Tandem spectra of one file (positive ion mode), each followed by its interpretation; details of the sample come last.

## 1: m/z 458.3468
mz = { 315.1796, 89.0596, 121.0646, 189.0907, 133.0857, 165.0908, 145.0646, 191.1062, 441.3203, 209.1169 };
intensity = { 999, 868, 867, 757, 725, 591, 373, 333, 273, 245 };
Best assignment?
Peaks explained: 315.1796 C16H27O6+, 189.0907 C12H13O2+, 121.0646 C8H9O+. The ion is C25H48NO6+. Likely class: Benzene and substituted derivatives. Confidence 1.00. Retention time: 338 s.

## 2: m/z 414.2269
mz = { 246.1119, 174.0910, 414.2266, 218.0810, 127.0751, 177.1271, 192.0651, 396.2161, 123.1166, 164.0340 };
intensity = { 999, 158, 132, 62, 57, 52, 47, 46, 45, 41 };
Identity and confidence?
Assigned ions: 246.1119 C14H16NO3+, 218.0810 C12H12NO3+, 174.0910 C11H12NO+, 127.0751 C7H11O2+. Ion C24H32NO5+, likely [M+H]+ of C24H31NO5; structure open. Confidence 0.88. Retention time: 327 s.

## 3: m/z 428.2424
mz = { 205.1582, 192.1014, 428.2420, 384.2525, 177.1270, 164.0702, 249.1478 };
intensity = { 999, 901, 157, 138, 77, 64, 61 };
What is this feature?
Assigned ions: 384.2525 C24H34NO3+, 205.1582 C14H21O+, 192.1014 C11H14NO2+. The ion is C25H34NO5+. Confidence 0.98. Retention time: 338 s.

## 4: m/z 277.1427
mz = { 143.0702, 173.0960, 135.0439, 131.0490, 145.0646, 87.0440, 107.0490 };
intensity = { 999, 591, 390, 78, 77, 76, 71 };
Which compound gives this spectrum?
Fragment formulas: 173.0960 C12H13O+, 143.0702 C7H11O3+, 135.0439 C8H7O2+, 131.0490 C9H7O+. Best ion formula, uncertain: C16H21O4+. Confidence 0.53. Retention time: 341 s.

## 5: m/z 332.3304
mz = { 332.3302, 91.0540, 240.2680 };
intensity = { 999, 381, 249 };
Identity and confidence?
Fragments: 240.2680 C16H34N+, 91.0540 C7H7+. The ion is C23H42N+. Likely class: Benzene and substituted derivatives. Confidence 1.00. Retention time: 335 s.

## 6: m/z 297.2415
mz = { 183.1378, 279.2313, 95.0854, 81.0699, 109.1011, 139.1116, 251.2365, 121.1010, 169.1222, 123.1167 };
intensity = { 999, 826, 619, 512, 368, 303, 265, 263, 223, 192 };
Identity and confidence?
Peaks explained: 279.2313 C18H31O2+, 183.1378 C11H19O2+, 95.0854 C7H11+, 81.0699 C6H9+. The ion is C18H33O3+. Confidence 1.00. Retention time: 332 s.

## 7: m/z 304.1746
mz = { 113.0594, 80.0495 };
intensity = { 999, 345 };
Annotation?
Fragments: 113.0594 C6H9O2+, 80.0495 C5H6N+. The ion is C14H26NO6+. Likely class: Carboxylic acids and derivatives. Confidence 0.93. Retention time: 342 s.
Possible structures for C14H22O6 [M+NH4]+ (probability): C=C(C)C(=O)OCCOCCOCCOC(=O)C(=C)C: 0.30; not listed: 0.70

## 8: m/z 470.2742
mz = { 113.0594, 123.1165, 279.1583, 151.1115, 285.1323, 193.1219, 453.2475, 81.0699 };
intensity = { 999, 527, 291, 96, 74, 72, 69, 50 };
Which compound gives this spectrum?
Fragments: 285.1323 C14H21O6+, 279.1583 C16H23O4+, 193.1219 C12H17O2+, 151.1115 C10H15O+, 123.1165 C9H15+, 113.0594 C6H9O2+. Ion C24H40NO8+, likely [M+NH4]+ of C24H36O8; structure open. Confidence 0.92. Retention time: 330 s.

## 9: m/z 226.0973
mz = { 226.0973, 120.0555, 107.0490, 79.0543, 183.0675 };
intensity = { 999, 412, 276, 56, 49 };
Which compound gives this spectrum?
Assigned ions: 120.0555 C6H6N3+, 107.0490 C7H7O+. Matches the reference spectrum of Drometrizole. Formula C13H11N3O, ion [M+H]+, structure Cc1ccc(O)c(-n2nc3ccccc3n2)c1. Stereochemistry is not determined. Retention time: 331 s.

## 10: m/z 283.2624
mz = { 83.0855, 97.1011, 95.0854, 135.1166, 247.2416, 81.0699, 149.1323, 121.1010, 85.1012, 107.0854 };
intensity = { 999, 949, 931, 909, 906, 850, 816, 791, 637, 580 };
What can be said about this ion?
Fragment formulas: 97.1011 C7H13+, 83.0855 C6H11+. The ion is C18H35O2+. Confidence 1.00. Retention time: 339 s.

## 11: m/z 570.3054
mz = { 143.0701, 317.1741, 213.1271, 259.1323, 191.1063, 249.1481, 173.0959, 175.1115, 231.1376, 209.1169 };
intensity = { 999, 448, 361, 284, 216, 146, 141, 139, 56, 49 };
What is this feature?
Fragment formulas: 317.1741 C19H25O4+, 259.1323 C16H19O3+, 249.1481 C15H21O3+, 213.1271 C15H17O+, 191.1063 C12H15O2+, 143.0701 C7H11O3+. Ion C32H44NO8+, likely [M+NH4]+ of C32H40O8; structure open. Likely class: Benzene and substituted derivatives. Confidence 0.97. Retention time: 333 s.

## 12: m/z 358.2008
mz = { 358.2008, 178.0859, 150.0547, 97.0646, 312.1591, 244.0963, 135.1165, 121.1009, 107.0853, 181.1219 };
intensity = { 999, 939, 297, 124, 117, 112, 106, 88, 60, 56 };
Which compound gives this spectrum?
The ion is C21H28NO4+. Confidence 1.00. Retention time: 332 s.

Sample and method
Source: Homo sapiens
Mass spectrometer: Q Exactive
Study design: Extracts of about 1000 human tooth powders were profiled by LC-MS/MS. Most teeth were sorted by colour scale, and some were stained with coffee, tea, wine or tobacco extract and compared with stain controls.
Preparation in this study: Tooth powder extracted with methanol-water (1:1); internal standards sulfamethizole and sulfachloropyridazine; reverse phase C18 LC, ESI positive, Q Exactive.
Sample metadata: method: C18 reverse phase, ESI positive, Q Exactive; extract: methanol-water (1:1); clinical group: no disease reported; material: tooth powder
Dataset: phase2 1000 teeth
